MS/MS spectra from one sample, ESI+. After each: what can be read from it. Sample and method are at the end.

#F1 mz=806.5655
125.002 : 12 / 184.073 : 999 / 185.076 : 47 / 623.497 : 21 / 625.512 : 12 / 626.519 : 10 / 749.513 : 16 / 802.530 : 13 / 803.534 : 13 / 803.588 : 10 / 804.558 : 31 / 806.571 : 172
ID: Fragments are those of a phosphatidylcholine. Mass fits PC 38:6, C46H80NO8P, as [M+H]+. Retention 329 s.

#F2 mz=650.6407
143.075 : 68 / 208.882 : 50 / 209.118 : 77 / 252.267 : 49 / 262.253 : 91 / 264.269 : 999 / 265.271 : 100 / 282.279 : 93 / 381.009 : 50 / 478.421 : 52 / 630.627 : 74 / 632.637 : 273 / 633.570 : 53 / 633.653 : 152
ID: Cer 18:1;O2/24:0, C42H83NO3, [M+H]+; ceramide by its class-specific fragments. Double-bond positions are not determined. Retention 402 s.
Fragment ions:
  252.267 C17H34N+
  262.253 C18H32N+
  264.269 C18H34N+
  282.279 C18H36NO+
  632.637 C42H82NO2+ loss of H2O

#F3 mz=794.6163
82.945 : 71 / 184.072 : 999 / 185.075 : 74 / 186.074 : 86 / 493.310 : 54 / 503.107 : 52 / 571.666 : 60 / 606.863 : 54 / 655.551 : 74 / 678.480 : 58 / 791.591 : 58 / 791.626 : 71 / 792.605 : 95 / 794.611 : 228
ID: No annotation. Retention 292 s.

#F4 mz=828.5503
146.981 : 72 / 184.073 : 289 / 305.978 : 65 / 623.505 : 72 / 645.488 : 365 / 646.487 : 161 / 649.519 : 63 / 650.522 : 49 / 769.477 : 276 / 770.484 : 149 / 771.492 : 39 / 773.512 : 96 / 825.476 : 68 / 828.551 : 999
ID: The ion is C46H80NNaO8P+. Class: Glycerophospholipids. Estimated probability 0.98. Retention 368 s.
Fragment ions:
  146.981 C2H5NaO4P+
  769.477 C43H71NaO8P+ loss of C3H9N
  771.492 C43H73NaO8P+ loss of C3H7N
  828.551 C46H80NNaO8P+ (precursor)

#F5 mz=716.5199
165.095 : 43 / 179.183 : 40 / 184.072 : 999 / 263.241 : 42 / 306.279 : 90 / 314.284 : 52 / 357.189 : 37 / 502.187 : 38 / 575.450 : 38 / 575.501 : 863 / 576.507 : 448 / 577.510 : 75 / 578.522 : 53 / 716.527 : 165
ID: The ion is C39H75NO8P+. Class: Glycerophospholipids. Estimated probability 1.00. Retention 337 s.
Fragment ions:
  306.279 C20H36NO+
  314.284 C22H36N+
  575.501 C37H67O4+ loss of C2H8NO4P
  576.507 C33H71NO4P+ loss of C6H4O4
  716.527 C39H75NO8P+ (precursor)

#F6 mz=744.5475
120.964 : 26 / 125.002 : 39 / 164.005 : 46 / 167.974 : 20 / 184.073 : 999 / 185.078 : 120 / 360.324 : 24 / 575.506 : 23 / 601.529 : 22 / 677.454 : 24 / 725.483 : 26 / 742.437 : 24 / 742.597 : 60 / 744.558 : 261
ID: Ion C41H79NO8P+, likely [M+H]+ of C41H78NO8P; structure open. Class: Glycerophospholipids. Estimated probability 0.94. Retention 396 s.

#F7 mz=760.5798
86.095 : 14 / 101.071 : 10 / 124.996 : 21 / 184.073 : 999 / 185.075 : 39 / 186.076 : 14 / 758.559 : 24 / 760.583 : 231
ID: Ion C42H83NO8P+, likely [M+H]+ of C42H82NO8P; structure open. Class: Glycerophospholipids. Estimated probability 0.98. Retention 441 s.

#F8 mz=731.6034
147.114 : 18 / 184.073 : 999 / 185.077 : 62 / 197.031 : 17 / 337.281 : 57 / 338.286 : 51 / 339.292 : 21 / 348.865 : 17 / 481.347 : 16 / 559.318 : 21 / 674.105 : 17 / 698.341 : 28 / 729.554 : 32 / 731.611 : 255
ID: SM 36:1;O2, C41H83N2O6P, [M+H]+; sphingomyelin by its class-specific fragments. Only the total of carbons and double bonds is known. Retention 300 s.
Fragment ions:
  337.281 C20H37N2O2+
  338.286 C24H36N+
  731.611 C41H84N2O6P+ (precursor)

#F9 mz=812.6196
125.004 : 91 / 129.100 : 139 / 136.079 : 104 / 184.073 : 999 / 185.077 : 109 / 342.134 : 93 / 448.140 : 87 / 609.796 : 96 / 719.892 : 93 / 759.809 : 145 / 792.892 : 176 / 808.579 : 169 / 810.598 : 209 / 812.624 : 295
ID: [M+H]+ of PC 38:3, C46H86NO8P (rule-based lipid annotation). Sum composition; the individual chains are not resolved. Retention 269 s.

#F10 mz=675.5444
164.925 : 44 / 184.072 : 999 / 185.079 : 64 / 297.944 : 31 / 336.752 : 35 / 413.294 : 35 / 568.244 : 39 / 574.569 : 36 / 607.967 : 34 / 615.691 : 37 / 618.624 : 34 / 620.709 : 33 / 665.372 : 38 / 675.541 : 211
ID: Level 3: SM 32:1;O2 | C37H75N2O6P | [M+H]+. Only the total of carbons and double bonds is known. Retention 267 s.

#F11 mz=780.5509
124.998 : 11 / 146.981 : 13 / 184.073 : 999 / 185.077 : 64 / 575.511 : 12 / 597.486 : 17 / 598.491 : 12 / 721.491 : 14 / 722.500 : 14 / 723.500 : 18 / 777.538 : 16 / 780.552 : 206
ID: [M+H]+ of PC 36:5, C44H78NO8P (rule-based lipid annotation). Sum composition; the individual chains are not resolved. Retention 322 s.

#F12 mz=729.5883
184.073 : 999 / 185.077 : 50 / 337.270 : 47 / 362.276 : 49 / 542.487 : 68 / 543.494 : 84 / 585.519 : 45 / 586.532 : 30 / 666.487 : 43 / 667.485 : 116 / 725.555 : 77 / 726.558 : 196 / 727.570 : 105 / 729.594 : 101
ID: Lipid: SM 36:2;O2 (C41H81N2O6P, [M+H]+). Retention 360 s.

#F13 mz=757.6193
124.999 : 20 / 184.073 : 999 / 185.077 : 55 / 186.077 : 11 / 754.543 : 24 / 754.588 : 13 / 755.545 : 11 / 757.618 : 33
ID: Lipid: SM 38:2;O2 (C43H85N2O6P, [M+H]+). Only the total of carbons and double bonds is known. Retention 331 s.

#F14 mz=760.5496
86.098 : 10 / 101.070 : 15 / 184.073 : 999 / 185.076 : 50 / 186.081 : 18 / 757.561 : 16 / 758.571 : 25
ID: Ion C41H79NO9P+, likely [M+H]+ of C41H78NO9P; structure open. Class: Glycerophospholipids. Estimated probability 0.99. Retention 414 s.

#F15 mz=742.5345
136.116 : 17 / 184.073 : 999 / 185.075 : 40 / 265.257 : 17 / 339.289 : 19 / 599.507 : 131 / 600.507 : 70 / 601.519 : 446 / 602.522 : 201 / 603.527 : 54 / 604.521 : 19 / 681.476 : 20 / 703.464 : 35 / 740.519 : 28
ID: The ion is C41H77NO8P+. Class: Glycerophospholipids. Estimated probability 0.99. Retention 341 s.
Fragment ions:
  600.507 C35H71NO4P+ loss of C6H6O4
  601.519 C39H69O4+ loss of C2H8NO4P

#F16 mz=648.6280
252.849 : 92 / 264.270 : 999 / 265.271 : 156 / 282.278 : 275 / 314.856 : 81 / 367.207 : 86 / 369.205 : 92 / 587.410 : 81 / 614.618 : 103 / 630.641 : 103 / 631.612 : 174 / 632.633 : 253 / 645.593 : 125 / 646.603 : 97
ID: Head-group and chain ions give ceramide: Cer 18:1;O2/24:1, C42H81NO3, [M+H]+. Double-bond positions are not determined. Retention 393 s.
Fragment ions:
  264.270 C18H34N+
  282.278 C18H36NO+

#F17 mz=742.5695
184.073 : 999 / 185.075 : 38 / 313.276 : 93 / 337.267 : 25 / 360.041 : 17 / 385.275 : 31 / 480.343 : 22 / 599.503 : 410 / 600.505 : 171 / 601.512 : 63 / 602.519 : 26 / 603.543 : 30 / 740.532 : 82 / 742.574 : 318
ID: Lipid: PC O-34:3 (C42H80NO7P, [M+H]+). Retention 319 s.
Fragment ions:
  599.503 C39H67O4+ loss of C3H14NO3P
  742.574 C42H81NO7P+ (precursor)

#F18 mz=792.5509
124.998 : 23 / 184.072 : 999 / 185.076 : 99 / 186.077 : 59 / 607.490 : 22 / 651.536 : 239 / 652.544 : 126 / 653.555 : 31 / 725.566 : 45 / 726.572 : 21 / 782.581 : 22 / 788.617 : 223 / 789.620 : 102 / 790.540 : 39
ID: The ion is C45H79NO8P+. Class: Glycerophospholipids. Estimated probability 0.97. Retention 360 s.
Fragment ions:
  651.536 C43H71O4+ loss of C2H8NO4P

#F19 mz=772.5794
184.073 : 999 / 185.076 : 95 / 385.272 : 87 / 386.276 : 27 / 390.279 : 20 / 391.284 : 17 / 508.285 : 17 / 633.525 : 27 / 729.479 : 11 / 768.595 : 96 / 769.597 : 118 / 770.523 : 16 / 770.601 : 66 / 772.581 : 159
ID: Ion C43H83NO8P+, likely [M+H]+ of C43H82NO8P; structure open. Class: Glycerophospholipids. Estimated probability 0.94. Retention 330 s.

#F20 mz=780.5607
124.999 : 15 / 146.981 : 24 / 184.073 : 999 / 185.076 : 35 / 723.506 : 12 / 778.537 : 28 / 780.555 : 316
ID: Ion C44H79NO8P+, likely [M+H]+ of C44H78NO8P; structure open. Class: Glycerophospholipids. Estimated probability 0.99. Retention 346 s.

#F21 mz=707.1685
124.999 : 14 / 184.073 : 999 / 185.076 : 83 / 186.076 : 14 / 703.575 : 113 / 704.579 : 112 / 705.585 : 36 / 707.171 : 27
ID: Unknown. Retention 362 s.

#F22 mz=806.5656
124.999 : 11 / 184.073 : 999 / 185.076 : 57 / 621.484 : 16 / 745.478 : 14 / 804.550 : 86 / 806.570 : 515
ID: PC 38:6, C46H80NO8P, [M+H]+; phosphatidylcholine by its class-specific fragments. Retention 371 s.

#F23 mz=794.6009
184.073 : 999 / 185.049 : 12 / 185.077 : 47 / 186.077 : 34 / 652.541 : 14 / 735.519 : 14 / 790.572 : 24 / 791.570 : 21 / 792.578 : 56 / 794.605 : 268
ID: Lipid: PC O-38:5 (C46H84NO7P, [M+H]+). Only the total of carbons and double bonds is known. Retention 328 s.

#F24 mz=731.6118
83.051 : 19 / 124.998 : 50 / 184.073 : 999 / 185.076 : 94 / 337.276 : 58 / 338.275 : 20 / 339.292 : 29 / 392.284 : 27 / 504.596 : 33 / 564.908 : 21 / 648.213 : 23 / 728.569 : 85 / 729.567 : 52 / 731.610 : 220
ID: The ion is C41H84N2O6P+. Class: Sphingolipids. Estimated probability 1.00. Retention 299 s.

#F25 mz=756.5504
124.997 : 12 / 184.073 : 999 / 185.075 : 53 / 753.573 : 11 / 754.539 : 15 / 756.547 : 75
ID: Lipid: PC 34:3 (C42H78NO8P, [M+H]+). Only the total of carbons and double bonds is known. Retention 341 s.

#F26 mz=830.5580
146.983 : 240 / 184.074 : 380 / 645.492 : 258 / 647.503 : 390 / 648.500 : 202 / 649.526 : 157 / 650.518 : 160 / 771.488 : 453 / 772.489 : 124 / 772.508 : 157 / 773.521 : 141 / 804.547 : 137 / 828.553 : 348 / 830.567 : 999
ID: No confident match or formula. Retention 418 s.

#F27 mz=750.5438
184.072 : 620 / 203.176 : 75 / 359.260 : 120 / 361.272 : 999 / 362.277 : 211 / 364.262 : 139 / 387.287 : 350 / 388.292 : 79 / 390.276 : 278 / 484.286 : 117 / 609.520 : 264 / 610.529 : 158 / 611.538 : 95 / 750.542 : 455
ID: The ion is C43H77NO7P+. Class: Glycerophospholipids. Estimated probability 1.00. Retention 361 s.
Fragment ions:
  203.176 C15H23+
  361.272 C23H37O3+
  387.287 C25H39O3+
  610.529 C37H73NO3P+ loss of C6H4O4
  611.538 C41H71O3+ loss of C2H6NO4P
  750.542 C43H77NO7P+ (precursor)

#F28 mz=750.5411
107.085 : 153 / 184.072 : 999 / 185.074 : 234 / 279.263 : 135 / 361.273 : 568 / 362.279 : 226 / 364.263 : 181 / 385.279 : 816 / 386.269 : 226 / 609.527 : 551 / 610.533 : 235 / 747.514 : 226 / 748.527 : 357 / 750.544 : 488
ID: The ion is C43H77NO7P+. Class: Glycerophospholipids. Estimated probability 0.99. Retention 338 s.
Fragment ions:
  107.085 C8H11+
  361.273 C23H37O3+
  609.527 C41H69O3+ loss of C2H8NO4P
  750.544 C43H77NO7P+ (precursor)

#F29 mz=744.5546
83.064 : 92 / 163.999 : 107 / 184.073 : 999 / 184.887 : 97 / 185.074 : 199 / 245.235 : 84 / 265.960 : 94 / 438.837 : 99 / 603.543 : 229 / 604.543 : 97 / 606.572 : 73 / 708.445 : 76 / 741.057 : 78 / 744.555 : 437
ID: The ion is C41H79NO8P+. Class: Glycerophospholipids. Estimated probability 0.92. Retention 442 s.
Fragment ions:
  603.543 C36H76O4P+ loss of C5H3NO4
  744.555 C41H79NO8P+ (precursor)

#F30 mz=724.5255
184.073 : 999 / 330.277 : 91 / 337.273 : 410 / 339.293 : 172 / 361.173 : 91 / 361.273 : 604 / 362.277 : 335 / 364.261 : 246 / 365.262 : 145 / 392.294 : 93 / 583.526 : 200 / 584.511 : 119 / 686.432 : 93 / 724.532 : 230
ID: Best ion formula, uncertain: C41H75NO7P+. Class: Glycerophospholipids. Estimated probability 0.58. Retention 331 s.
Fragment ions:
  330.277 C22H36NO+
  337.273 C21H37O3+
  361.273 C23H37O3+
  362.277 C19H41NO3P+
  584.511 C35H71NO3P+ loss of C6H4O4
  724.532 C41H75NO7P+ (precursor)

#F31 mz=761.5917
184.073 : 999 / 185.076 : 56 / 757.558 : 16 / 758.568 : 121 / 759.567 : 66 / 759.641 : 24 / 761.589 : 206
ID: No confident match or formula. Retention 364 s.

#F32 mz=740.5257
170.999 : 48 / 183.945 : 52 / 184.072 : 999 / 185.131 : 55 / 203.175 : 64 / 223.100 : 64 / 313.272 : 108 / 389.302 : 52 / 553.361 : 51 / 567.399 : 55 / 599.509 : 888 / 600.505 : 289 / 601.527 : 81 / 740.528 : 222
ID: The ion is C41H75NO8P+. Class: Glycerophospholipids. Estimated probability 1.00. Retention 306 s.
Fragment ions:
  185.131 C14H17+
  313.272 C19H37O3+
  389.302 C25H41O3+
  553.361 C31H54O6P+ loss of C10H21NO2
  567.399 C29H60O8P+ loss of C12H15N
  600.505 C35H71NO4P+ loss of C6H4O4
  740.528 C41H75NO8P+ (precursor)

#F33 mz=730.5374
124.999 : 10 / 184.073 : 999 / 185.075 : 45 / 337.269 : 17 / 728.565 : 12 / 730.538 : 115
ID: [M+H]+ of PC 32:2, C40H76NO8P (rule-based lipid annotation). Sum composition; the individual chains are not resolved. Retention 337 s.

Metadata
Instrument: maXis
Study design: Pilot drug metabolism study in healthy human volunteers who received drugs used for CYP phenotype measurement. Urine, fecal and skin samples were collected and analysed by LC-MS, with blood samples at timed points after dosing.
Sample metadata: run type: blank
Title: DrugMetabolism
